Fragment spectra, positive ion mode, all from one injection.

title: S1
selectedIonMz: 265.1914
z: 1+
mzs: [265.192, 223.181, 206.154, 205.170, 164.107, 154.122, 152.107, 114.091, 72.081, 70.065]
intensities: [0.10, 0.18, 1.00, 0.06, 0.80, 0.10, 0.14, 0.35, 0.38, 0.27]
ion: ["C15H25N2O2+ (precursor)", "C13H23N2O+ (C2H2O lost)", "C13H20NO+ (C2H5NO lost)", "C13H21N2+ (C2H4O2 lost)", "C10H14NO+", "C9H16NO+", "C9H14NO+", "C6H12NO+", "C4H10N+", "C4H8N+"]
Call: Ion formula C15H25N2O2+; adduct and structure open. It comes off at 411 s.

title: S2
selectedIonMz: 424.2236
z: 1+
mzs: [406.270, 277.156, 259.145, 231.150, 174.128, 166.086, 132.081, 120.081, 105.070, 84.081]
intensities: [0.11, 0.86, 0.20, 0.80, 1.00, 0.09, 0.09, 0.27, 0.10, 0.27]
ion: [null, "C18H19N3+•", null, null, "C12H16N+", "C9H12NO2+", "C9H10N+", "C8H10N+", "C8H9+", "C5H10N+"]
Call: Ion formula C24H30N3O4+; adduct and structure open. Likely class: Carboxylic acids and derivatives. It comes off at 411 s.

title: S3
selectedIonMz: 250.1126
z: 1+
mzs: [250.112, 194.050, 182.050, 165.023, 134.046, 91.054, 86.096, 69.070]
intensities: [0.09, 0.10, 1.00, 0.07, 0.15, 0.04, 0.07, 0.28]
ion: ["C11H16N5S+ (precursor)", "C7H8N5S+ (C4H8 lost)", "C6H8N5S+ (C5H8 lost)", "C6H5N4S+ (C5H11N lost)", "C5H4N5+", "C7H7+", "C5H12N+", "C5H9+"]
Call: Ion formula C11H16N5S+; adduct and structure open. It comes off at 412 s.

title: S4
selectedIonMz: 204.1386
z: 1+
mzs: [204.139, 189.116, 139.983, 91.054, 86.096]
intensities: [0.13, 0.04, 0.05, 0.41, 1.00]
ion: ["C13H18NO+ (precursor)", null, null, "C7H7+", "C5H12N+"]
Call: C13H18NO+; most likely C13H17NO as [M+H]+. No structure assigned. It comes off at 413 s.
Chance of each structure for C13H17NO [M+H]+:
0.30 2-phenyl-1-piperidin-1-ylethanone, O=C(Cc1ccccc1)N1CCCCC1
0.08 1-(3-ethylazetidin-1-yl)-2-phenylethanone, CCC1CN(C(=O)Cc2ccccc2)C1
0.62 not listed

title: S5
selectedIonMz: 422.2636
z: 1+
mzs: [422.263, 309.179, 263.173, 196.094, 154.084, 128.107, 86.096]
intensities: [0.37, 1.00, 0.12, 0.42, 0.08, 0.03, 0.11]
ion: ["C20H37N3NaO5+ (precursor)", "C14H26N2NaO4+", "C13H24N2NaO2+", "C8H15NNaO3+", "C6H13NNaO2+", null, "C5H12N+"]
Call: C20H37N3NaO5+; most likely C20H37N3O5 as [M+Na]+. No structure assigned. It comes off at 414 s.

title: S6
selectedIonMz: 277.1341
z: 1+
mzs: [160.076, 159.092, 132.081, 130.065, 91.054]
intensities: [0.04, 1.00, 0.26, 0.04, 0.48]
ion: [null, "C10H11N2+", "C9H10N+", null, "C7H7+"]
Call: Ion formula C18H17N2O+; adduct and structure open. It comes off at 417 s.

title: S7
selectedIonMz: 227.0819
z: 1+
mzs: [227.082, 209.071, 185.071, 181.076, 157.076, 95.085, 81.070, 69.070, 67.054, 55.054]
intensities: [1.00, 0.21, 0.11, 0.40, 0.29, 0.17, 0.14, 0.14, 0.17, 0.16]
ion: ["C13H11N2O2+ (precursor)", "C13H9N2O+ (H2O lost)", "C11H9N2O+ (C2H2O lost)", "C12H9N2+ (CH2O2 lost)", "C10H9N2+ (C3H2O2 lost)", null, null, null, "C5H7+", null]
Call: Ion formula C13H11N2O2+; adduct and structure open. Possibly formed in the source. It comes off at 420 s.

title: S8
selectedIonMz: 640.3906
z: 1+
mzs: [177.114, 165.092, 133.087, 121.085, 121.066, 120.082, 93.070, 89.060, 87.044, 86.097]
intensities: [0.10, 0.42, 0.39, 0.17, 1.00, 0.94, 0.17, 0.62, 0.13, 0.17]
ion: [null, null, "C6H13O3+", null, "C8H9O+", null, "C7H9+", "C4H9O2+", "C4H7O2+", null]
Call: Ion formula C30H58NO13+; adduct and structure open. It comes off at 421 s.

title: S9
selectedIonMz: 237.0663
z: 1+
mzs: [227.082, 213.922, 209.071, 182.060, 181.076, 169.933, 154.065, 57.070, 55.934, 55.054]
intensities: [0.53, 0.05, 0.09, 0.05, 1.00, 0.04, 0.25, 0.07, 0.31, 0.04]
ion: [null, null, "C13H9N2O+ (CO lost)", "C12H8NO+ (C2HNO lost)", "C12H9N2+ (C2O2 lost)", null, "C11H8N+ (C3HNO2 lost)", null, null, null]
Call: Ion formula C14H9N2O2+; adduct and structure open. It comes off at 421 s.

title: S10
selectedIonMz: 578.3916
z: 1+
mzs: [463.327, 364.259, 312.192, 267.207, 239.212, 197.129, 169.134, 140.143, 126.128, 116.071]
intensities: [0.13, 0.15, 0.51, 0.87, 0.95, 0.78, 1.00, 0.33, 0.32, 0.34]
ion: ["C25H43N4O4+", "C20H34N3O3+", "C15H26N3O4+", "C15H27N2O2+", "C14H27N2O+", "C10H17N2O2+", "C9H17N2O+", "C9H18N+", "C8H16N+", "C5H10NO2+"]
Call: C30H52N5O6+; most likely C30H51N5O6 as [M+H]+. No structure assigned. Likely class: Polypeptides. It comes off at 421 s.

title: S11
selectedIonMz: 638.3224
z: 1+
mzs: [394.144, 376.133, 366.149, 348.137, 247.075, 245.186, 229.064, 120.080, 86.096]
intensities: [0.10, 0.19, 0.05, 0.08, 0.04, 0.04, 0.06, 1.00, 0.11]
ion: ["C18H24N3O5S+", "C18H22N3O4S+", "C17H24N3O4S+", null, null, null, null, "C8H10N+", "C5H12N+"]
Call: C30H48N5O8S+; most likely C30H47N5O8S as [M+H]+. No structure assigned. Likely class: Polypeptides. It comes off at 422 s.

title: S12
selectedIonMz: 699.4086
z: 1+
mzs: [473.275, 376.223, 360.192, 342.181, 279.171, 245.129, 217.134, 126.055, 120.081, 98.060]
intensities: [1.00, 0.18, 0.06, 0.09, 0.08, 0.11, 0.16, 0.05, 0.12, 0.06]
ion: ["C25H37N4O5+", "C20H30N3O4+", "C19H26N3O4+", "C19H24N3O3+", "C15H23N2O3+", "C14H17N2O2+", "C13H17N2O+", "C6H8NO2+", "C8H10N+", "C5H8NO+"]
Call: C36H55N6O8+; most likely C36H54N6O8 as [M+H]+. No structure assigned. It comes off at 424 s.

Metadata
Source: Burkholderia
MS platform: Orbitrap ID-X
Study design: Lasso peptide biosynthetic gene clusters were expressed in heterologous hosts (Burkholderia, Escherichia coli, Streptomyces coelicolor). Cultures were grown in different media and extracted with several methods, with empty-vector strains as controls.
Medium: M20
Extract: butanol
Method: Orbitrap ID-X LC-MS/MS
Data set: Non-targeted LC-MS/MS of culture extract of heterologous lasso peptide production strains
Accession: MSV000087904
